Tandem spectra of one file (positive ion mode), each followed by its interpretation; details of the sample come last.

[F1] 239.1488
73.0286:11[C3H5O2+] 87.0441:4 89.0597:100[C4H9O2+] 105.0335:2 107.0702:3 133.0858:40 151.0962:4 163.0754:2 177.1122:4[C8H17O4+ (loss of C2H6O2)] 195.1227:14[C8H19O5+ (loss of C2H4O)] 239.1492:5[C10H23O6+ (precursor)]
Call: Ion formula C10H23O6+; adduct and structure open. Likely class: Organooxygen compounds. Possibly formed in the source. RT 1.8 min.

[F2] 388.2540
87.0441:3 89.0597:100[C4H9O2+ (*CCOCCO)] 133.0858:58 177.1121:17[C8H17O4+ (*CCOCCOCCOCCO)] 283.1746:2 327.2007:2 371.2275:16[C16H35O9+ (loss of NH3)]
Call: [M+NH4]+ of C16H34O9: Octaethylene glycol, OCCOCCOCCOCCOCCOCCOCCOCCO. Likely class: Organooxygen compounds. RT 1.8 min.
Ranked candidates for C16H34O9 [M+NH4]+: Octaethylene glycol, OCCOCCOCCOCCOCCOCCOCCOCCO: 0.90 | other: 0.10

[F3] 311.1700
73.0286:78[C3H5O2+] 87.0443:2 89.0597:100[C4H9O2+] 107.0704:5[C4H11O3+] 133.0858:49 177.1121:9[C8H17O4+] 239.1494:9[C10H23O6+ (loss of C3H4O2)] 283.1740:6[C12H27O7+ (loss of CO)] 288.9282:2
Call: C13H27O8+; most likely C13H26O8 as [M+H]+. No structure assigned. Likely class: Carboxylic acids and derivatives. RT 1.8 min.
Ranked candidates for C13H26O8 [M+H]+: O=COCCOCCOCCOCCOCCOCCO: 0.58 | O=C(O)CCOCCOCCOCCOCCOCCO: 0.03 | other: 0.39

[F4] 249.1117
69.0336:1 73.0286:5[C3H5O2+] 129.0697:6[C10H9+] 131.0855:11[C10H11+] 144.0569:2 145.0649:1[C10H9O+] 157.0648:4[C11H9O+ (loss of C3H8O3)] 159.0805:21[C11H11O+ (loss of C3H6O3)] 161.0962:7[C11H13O+ (loss of C3H4O3)] 167.0707:1 170.0725:2 171.0801:5[C12H11O+ (loss of C2H6O3)] 173.0586:1 175.0749:2[C11H11O2+ (loss of C3H6O2)] 187.0753:21[C12H11O2+ (loss of C2H6O2)] 189.0907:10[C12H13O2+ (loss of C2H4O2)] 199.0752:2[C13H11O2+ (loss of CH6O2)] 204.0782:12[C12H12O3+•] 221.1163:2 226.9207:1 231.1018:10[C14H15O3+ (loss of H2O)] 249.1119:100[C14H17O4+ (precursor)]
Call: Level 3: related to the [M+H-H2O]+ ion of 1-[3-hydroxy-2-(2-hydroxypropan-2-yl)-2,3-dihydro-1-benzofuran-5-yl]ethanone, CC(=O)c1ccc2c(c1)C(O)C(C(C)(C)O)O2, with +CH2O (+30.0106 Da). That gives C14H17O4+. The formula is firmer than the structure. RT 1.8 min.

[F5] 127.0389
69.0337:4 81.0336:37[C5H5O+ (loss of CH2O2)] 84.9597:20 102.9701:4 109.0283:100[C6H5O2+ (loss of H2O)] 110.0316:4 127.0389:16[C6H7O3+ (precursor)]
Call: Ion formula C6H7O3+; adduct and structure open. RT 1.9 min.

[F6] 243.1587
69.0338:11[C4H5O+] 71.0493:11[C4H7O+] 83.0492:12[C5H7O+] 95.0491:32[C6H7O+] 95.0856:10[C7H11+] 99.0441:38[C5H7O2+] 101.0597:31[C5H9O2+] 107.0855:18[C8H11+] 109.0648:19[C7H9O+] 109.1011:13[C8H13+] 119.0854:15[C9H11+] 121.1012:14[C9H13+] 123.0804:26[C8H11O+] 125.0961:21[C8H13O+] 143.1067:23[C8H15O2+] 149.0961:78[C10H13O+ (loss of C3H10O3)] 153.0908:13[C9H13O2+ (loss of C4H10O2)] 165.1278:12[C11H17O+ (loss of C2H6O3)] 167.1067:14[C10H15O2+ (loss of C3H8O2)] 189.1281:16[C13H17O+ (loss of 3 H2O)] 207.1379:100[C13H19O2+ (loss of 2 H2O)] 225.1485:13[C13H21O3+ (loss of H2O)]
Call: Ion formula C13H23O4+; adduct and structure open. RT 1.9 min.

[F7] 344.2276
72.0809:3 87.0441:6[C4H7O2+] 89.0596:100[C4H9O2+ (*CCOCCO)] 105.0331:6[C7H5O+] 133.0858:66 163.0753:9[C10H11O2+] 177.1124:12[C8H17O4+ (*CCOCCOCCOCCO)] 181.0494:16 182.0531:7 327.2000:26[C14H31O8+ (loss of NH3)]
Call: [M+NH4]+ of C14H30O8: heptaethylene glycol, OCCOCCOCCOCCOCCOCCOCCO. Likely class: Organooxygen compounds. RT 1.9 min.
Ranked candidates for C14H30O8 [M+NH4]+: heptaethylene glycol, OCCOCCOCCOCCOCCOCCOCCO: 0.93 | other: 0.07

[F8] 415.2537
73.0286:2 87.0440:6[C4H7O2+] 89.0597:100[C4H9O2+] 107.0701:2[C4H11O3+] 133.0858:53 177.1121:12[C8H17O4+]
Call: [M+H]+ of C18H38O10. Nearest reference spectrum Nonaethylene glycol, OCCOCCOCCOCCOCCOCCOCCOCCOCCO; the fit is partial, so an isomer is as likely. Belongs to Organic oxygen compounds / Organooxygen compounds. RT 1.9 min.

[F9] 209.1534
71.0495:57[C4H7O+] 84.9598:94 87.0441:100[C4H7O2+] 93.0699:38[C7H9+] 99.0441:43[C5H7O2+] 99.0805:39[C6H11O+] 105.0698:25[C8H9+] 107.0853:38[C8H11+] 109.0652:29[C7H9O+] 119.0854:51[C9H11+ (loss of C4H10O2)] 121.1011:25[C9H13+ (loss of C4H8O2)] 123.0803:35[C8H11O+ (loss of C5H10O)] 131.0853:28[C10H11+ (loss of C3H10O2)] 133.1013:49 143.9969:29 149.0597:33 149.1326:24[C11H17+ (loss of C2H4O2)] 150.0663:39 151.1118:59[C10H15O+ (loss of C3H6O)] 168.0767:23 173.1328:25[C13H17+ (loss of 2 H2O)] 175.0963:37
Call: C13H21O2+; most likely C13H20O2 as [M+H]+. No structure assigned. RT 1.9 min.

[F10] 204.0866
60.0448:100[C2H6NO+] 68.0498:11[C4H6N+] 73.0286:7[C3H5O2+] 84.0445:18[C4H6NO+] 84.9598:5 85.0285:11[C4H5O2+] 96.0443:37[C5H6NO+] 97.0284:33[C5H5O2+] 99.0441:9[C5H7O2+] 110.0600:8[C6H8NO+ (loss of C2H6O4)] 114.0549:44[C5H8NO2+ (loss of C3H6O3)] 117.0549:3 126.0549:26[C6H8NO2+ (loss of C2H6O3)] 127.0391:8[C6H7O3+ (loss of C2H7NO2)] 138.0547:12[C7H8NO2+ (loss of CH6O3)] 139.9822:12 144.0653:5[C6H10NO3+ (loss of C2H4O2)] 145.0492:7[C6H9O4+ (loss of C2H5NO)] 156.0654:5[C7H10NO3+ (loss of CH4O2)] 168.0650:10[C8H10NO3+ (loss of 2 H2O)] 186.0759:6[C8H12NO4+ (loss of H2O)] 204.0866:61[C8H14NO5+ (precursor)]
Call: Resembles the [M+H-H2O]+ spectrum of Glucosamine (NC1C(O)OC(CO)C(O)C1O, m/z 162.0761); the precursor differs by +C2H2O. That gives C8H14NO5+. Treat the relationship as a lead only. RT 1.9 min.

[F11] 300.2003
87.0441:5[C4H7O2+] 89.0597:100[C4H9O2+ (*CCOCCO)] 99.0444:3 102.0912:5 123.1171:4[C9H15+] 133.0859:50 168.1381:2 177.1122:14 193.1389:4 195.1224:2 239.1490:4 247.1323:4 283.1747:35[C12H27O7+ (loss of NH3)]
Call: [M+NH4]+ of C12H26O7: Hexaethylene glycol, OCCOCCOCCOCCOCCOCCO. Likely class: Organooxygen compounds. RT 1.9 min.
Ranked candidates for C12H26O7 [M+NH4]+: Hexaethylene glycol, OCCOCCOCCOCCOCCOCCO: 0.92 | other: 0.08

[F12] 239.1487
73.0286:12[C3H5O2+] 87.0439:3 89.0597:100[C4H9O2+] 90.0630:2 105.0333:2 107.0702:3 111.0805:5[C7H11O+] 133.0858:39 151.0967:3 163.0752:2 177.1121:5[C8H17O4+ (loss of C2H6O2)] 195.1225:14[C8H19O5+ (loss of C2H4O)] 239.1490:6[C10H23O6+ (precursor)]
Call: Ion formula C10H23O6+; adduct and structure open. Likely class: Organooxygen compounds. RT 2.0 min.

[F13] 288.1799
84.9594:17 90.9767:16 99.0438:23[C5H7O2+] 101.0596:47[C5H9O2+] 107.0853:16[C8H11+] 109.0648:13[C7H9O+] 111.0803:14[C7H11O+] 135.0811:13[C9H11O+] 149.0962:46[C10H13O+] 151.0757:15[C9H11O2+] 158.9966:17 163.0753:40 167.0699:27 193.1232:13[C12H17O2+ (loss of C2H9NO3)] 207.1378:100[C13H19O2+ (loss of CH7NO3)] 219.0179:17 224.8984:18 225.1486:47[C13H21O3+ (loss of CH5NO2)] 237.9067:16 242.9071:25 247.0131:21 265.0237:14
Call: Ion formula C14H26NO5+; adduct and structure open. RT 2.0 min.

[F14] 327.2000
73.0287:14[C3H5O2+] 87.0440:8[C4H7O2+] 89.0597:100[C4H9O2+] 133.0859:47 175.0392:10 177.1123:9[C8H17O4+] 239.1501:3 283.1748:12[C12H27O7+ (loss of C2H4O)]
Call: Ion formula C14H31O8+; adduct and structure open. Likely class: Organooxygen compounds. Possibly formed in the source. RT 2.0 min.

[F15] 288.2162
71.0496:7[C4H7O+] 74.0602:18[C3H8NO+] 83.0493:7[C5H7O+] 84.9595:6 90.9766:6 95.0493:5[C6H7O+] 99.0442:50[C5H7O2+] 109.0647:6[C7H9O+] 109.1009:10[C8H13+] 110.0714:6 127.1116:6[C8H15O+] 135.0804:8[C9H11O+] 149.0961:11[C10H13O+] 167.1062:11 189.1281:15[C13H17O+ (loss of C2H13NO3)] 199.1325:9[C11H19O3+ (loss of C4H11NO)] 207.1381:100[C13H19O2+ (loss of C2H11NO2)] 219.0174:10 219.0807:8 225.1483:43[C13H21O3+ (loss of C2H9NO)] 242.9062:9 247.0121:8
Call: Ion formula C15H30NO4+; adduct and structure open. RT 2.0 min.

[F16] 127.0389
69.0338:4 81.0336:36[C5H5O+ (loss of CH2O2)] 84.9597:20 102.9702:5 109.0284:100[C6H5O2+ (loss of H2O)] 110.0316:4 127.0389:17[C6H7O3+ (precursor)]
Call: Ion formula C6H7O3+; adduct and structure open. RT 2.0 min.

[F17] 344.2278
69.0334:4[C4H5O+] 72.0810:9 81.0337:3 86.0964:17 87.0441:7[C4H7O2+] 89.0597:100[C4H9O2+] 99.0440:6[C5H7O2+] 105.0334:8[C7H5O+] 133.0858:65 163.0759:9[C10H11O2+] 177.1118:13[C8H17O4+] 181.0493:33 181.0846:2 182.0522:14 185.1651:11 213.1601:5 239.1488:2 249.1117:9 281.1373:3 283.1732:4 327.2007:27[C14H31O8+ (loss of NH3)]
Call: heptaethylene glycol, OCCOCCOCCOCCOCCOCCOCCO or a close isomer (C14H30O8, [M+NH4]+). RT 2.1 min.
Ranked candidates for C14H30O8 [M+NH4]+: heptaethylene glycol, OCCOCCOCCOCCOCCOCCOCCO: 0.32 | other: 0.68

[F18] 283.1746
70.0655:3 73.0286:10 87.0441:8[C4H7O2+] 89.0597:100[C4H9O2+] 99.0439:5 107.0702:3 109.0649:3 123.0415:16 133.0859:44 151.0963:2[C6H15O4+] 167.0681:2 177.1121:7[C8H17O4+] 225.1112:2 239.1488:12[C10H23O6+ (loss of C2H4O)] 247.1329:2 265.1419:5 283.1762:3[C12H27O7+ (precursor)]
Call: Level 3: C12H26O7 | [M+H]+ | Hexaethylene glycol or isomer | OCCOCCOCCOCCOCCOCCO. Class: Organic oxygen compounds > Organooxygen compounds. RT 2.1 min.

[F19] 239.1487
73.0286:12[C3H5O2+] 87.0441:5[C4H7O2+] 89.0597:100[C4H9O2+] 90.0630:2 105.0338:3 107.0702:3 133.0858:40 151.0965:4 153.0910:3 163.0753:2 177.1121:5[C8H17O4+ (loss of C2H6O2)] 195.1225:11[C8H19O5+ (loss of C2H4O)] 239.1484:6[C10H23O6+ (precursor)]
Call: Ion formula C10H23O6+; adduct and structure open. Likely class: Organooxygen compounds. Possibly formed in the source. RT 2.2 min.

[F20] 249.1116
73.0287:8[C3H5O2+] 99.0441:4[C5H7O2+] 111.0440:8[C6H7O2+] 115.0755:4[C6H11O2+] 129.0699:4[C10H9+] 131.0862:14[C10H11+] 141.0694:3[C11H9+] 145.1013:3[C11H13+] 157.0645:8[C11H9O+ (loss of C3H8O3)] 159.0805:20[C11H11O+ (loss of C3H6O3)] 161.0820:3 161.0958:10[C11H13O+ (loss of C3H4O3)] 162.0427:4 187.0752:19[C12H11O2+ (loss of C2H6O2)] 189.0906:7[C12H13O2+ (loss of C2H4O2)] 189.1273:3 191.1059:3[C12H15O2+ (loss of C2H2O2)] 204.0778:11[C12H12O3+•] 221.1177:3[C13H17O3+ (loss of CO)] 226.0450:4 231.1016:8[C14H15O3+ (loss of H2O)] 249.1114:100[C14H17O4+ (precursor)]
Call: Ion formula C14H17O4+; adduct and structure open. RT 2.2 min.

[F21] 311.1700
73.0286:79[C3H5O2+] 87.0443:2 89.0597:100[C4H9O2+] 95.0855:2 99.0441:4[C5H7O2+] 107.0705:2 107.0860:6[C8H11+] 123.0805:2 125.0963:5[C8H13O+] 127.1121:2 133.0859:43 137.0597:10[C8H9O2+] 147.1172:2 153.0910:4 174.9690:4 177.1119:10[C8H17O4+] 239.1484:9[C10H23O6+ (loss of C3H4O2)] 275.1642:3 283.1763:6[C12H27O7+ (loss of CO)] 293.1742:2
Call: C13H27O8+; most likely C13H26O8 as [M+H]+. No structure assigned. Likely class: Carboxylic acids and derivatives. RT 2.2 min.
Ranked candidates for C13H26O8 [M+H]+: O=COCCOCCOCCOCCOCCOCCO: 0.57 | O=C(O)CCOCCOCCOCCOCCOCCO: 0.03 | other: 0.40

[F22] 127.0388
56.9652:2 69.0337:4[C4H5O+ (loss of C2H2O2)] 81.0336:38[C5H5O+ (loss of CH2O2)] 84.9597:26 99.0440:2 102.9701:6 109.0284:100[C6H5O2+ (loss of H2O)] 110.0317:4 120.9806:2 127.0389:17[C6H7O3+ (precursor)]
Call: Ion formula C6H7O3+; adduct and structure open. RT 2.3 min.

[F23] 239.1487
73.0286:12[C3H5O2+] 87.0440:3 89.0597:100[C4H9O2+] 90.0631:2 105.0335:2 107.0702:3 133.0858:37 151.0965:4[C6H15O4+ (loss of C4H8O2)] 157.0170:3 175.0277:13 177.1120:3 193.0379:5 195.1226:11[C8H19O5+ (loss of C2H4O)] 198.0433:2 239.1472:5[C10H23O6+ (precursor)]
Call: Ion formula C10H23O6+; adduct and structure open. Likely class: Organooxygen compounds. Possibly formed in the source. RT 2.3 min.

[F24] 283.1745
71.0493:3 73.0286:13 87.0440:10[C4H7O2+] 89.0597:100[C4H9O2+] 93.0698:2 99.0439:6 107.0702:3 125.0596:3 133.0858:44 165.0909:3 177.1122:8[C8H17O4+] 183.1016:4 195.1223:3[C8H19O5+ (loss of C4H8O2)] 239.1488:16[C10H23O6+ (loss of C2H4O)] 265.1414:2 283.1753:3[C12H27O7+ (precursor)]
Call: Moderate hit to Hexaethylene glycol, OCCOCCOCCOCCOCCOCCO; C12H26O7 as [M+H]+. The formula is firmer than the structure. Compound class: Organic oxygen compounds / Organooxygen compounds. RT 2.4 min.

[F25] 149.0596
56.0500:2 56.9653:3 67.9352:3 86.0601:6 87.0440:24 88.9526:2 95.0492:3[C6H7O+ (loss of C3H2O)] 99.0033:4 104.0707:6 105.0334:70[C7H5O+ (loss of C2H4O)] 106.0369:3 107.0492:3[C7H7O+ (loss of C2H2O)] 107.0855:3 122.0191:15 125.9609:3 131.0857:2 132.0033:2 132.0654:5 149.0598:100[C9H9O2+ (precursor)]
Call: Ion formula C9H9O2+; adduct and structure open. Possibly formed in the source. RT 2.4 min.

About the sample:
Source given for the study: environmental samples
Mass spectrometer: Q Exactive
Preparation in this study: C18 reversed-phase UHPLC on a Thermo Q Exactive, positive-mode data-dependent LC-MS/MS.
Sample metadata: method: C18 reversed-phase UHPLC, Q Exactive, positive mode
Title: EMP 500 Metabolomics
